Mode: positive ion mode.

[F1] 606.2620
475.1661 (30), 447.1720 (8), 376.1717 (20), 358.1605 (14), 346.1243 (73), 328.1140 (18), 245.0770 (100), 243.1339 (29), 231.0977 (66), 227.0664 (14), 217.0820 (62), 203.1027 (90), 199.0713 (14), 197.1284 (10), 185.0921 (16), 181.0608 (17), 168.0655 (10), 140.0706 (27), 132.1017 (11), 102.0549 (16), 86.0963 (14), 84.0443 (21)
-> Likely formula C24H39N5O13 ([M+H]+, ion C24H40N5O13+). Estimated probability 0.98. It comes off at 171 s.
Fragment ions: 475.1661 C18H27N4O11+ | 447.1720 C17H27N4O10+ | 376.1717 C15H26N3O8+ | 358.1605 C15H24N3O7+ | 346.1243 C13H20N3O8+ | 328.1140 C13H18N3O7+ | 245.0770 C9H13N2O6+ | 243.1339 C11H19N2O4+ | 231.0977 C9H15N2O5+ | 227.0664 C9H11N2O5+ | 217.0820 C8H13N2O5+ | 203.1027 C8H15N2O4+ | 199.0713 C8H11N2O4+ | 197.1284 C10H17N2O2+ | 185.0921 C8H13N2O3+ | 181.0608 C8H9N2O3+ | 168.0655 C8H10NO3+ | 140.0706 C7H10NO2+ | 132.1017 C6H14NO2+ | 102.0549 C4H8NO2+ | 86.0963 C5H12N+ | 84.0443 C4H6NO+
Candidates for C24H39N5O13 [M+H]+, with the chance of each: CCC(C)C(NC(=O)C(CCC(=O)O)NC(=O)C(CC(=O)O)NC(=O)C(CCC(=O)O)NC(=O)C(N)C(C)O)C(=O)O (in silico): 0.06 | CC(C)CC(NC(=O)C(CCC(=O)O)NC(=O)C(CC(=O)O)NC(=O)C(CCC(=O)O)NC(=O)C(N)C(C)O)C(=O)O (in silico): 0.04 | something else: 0.90

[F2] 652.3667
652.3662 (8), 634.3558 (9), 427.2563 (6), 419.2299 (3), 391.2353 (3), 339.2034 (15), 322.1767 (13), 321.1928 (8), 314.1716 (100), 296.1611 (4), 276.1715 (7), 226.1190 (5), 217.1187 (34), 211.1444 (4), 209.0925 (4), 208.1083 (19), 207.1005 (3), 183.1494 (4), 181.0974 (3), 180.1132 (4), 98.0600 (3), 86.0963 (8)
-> Likely formula C30H49N7O9 ([M+H]+, ion C30H50N7O9+). Estimated probability 0.98. It comes off at 171 s.
Fragment ions: 652.3662 precursor | 634.3558 C30H48N7O8+ (loss of H2O) | 339.2034 C16H27N4O4+ | 321.1928 C16H25N4O3+ | 276.1715 C15H22N3O2+ | 226.1190 C10H16N3O3+ | 209.0925 C10H13N2O3+ | 208.1083 C10H14N3O2+ | 183.1494 C10H19N2O+ | 86.0963 C5H12N+
Candidates for C30H49N7O9 [M+H]+, with the chance of each: CC(C)CC(NC(=O)C1CCCN1C(=O)C(N)CCC(N)=O)C(=O)N1CCCC1C(=O)N1CCCC1C(=O)NC(C(=O)O)C(C)O (in silico): 0.16 | something else: 0.84

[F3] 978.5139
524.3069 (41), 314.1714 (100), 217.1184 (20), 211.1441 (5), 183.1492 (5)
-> Unassigned. It comes off at 173 s.

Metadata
Organism: Escherichia coli
Instrument: Orbitrap ID-X
Preparation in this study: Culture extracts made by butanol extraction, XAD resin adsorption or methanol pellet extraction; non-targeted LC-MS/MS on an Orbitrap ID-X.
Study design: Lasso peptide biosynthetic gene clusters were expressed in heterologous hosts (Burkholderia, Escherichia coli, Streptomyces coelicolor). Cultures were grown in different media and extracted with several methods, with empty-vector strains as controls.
Medium: LB
Method: Orbitrap ID-X LC-MS/MS
Extract: methanol pellet extraction
Title: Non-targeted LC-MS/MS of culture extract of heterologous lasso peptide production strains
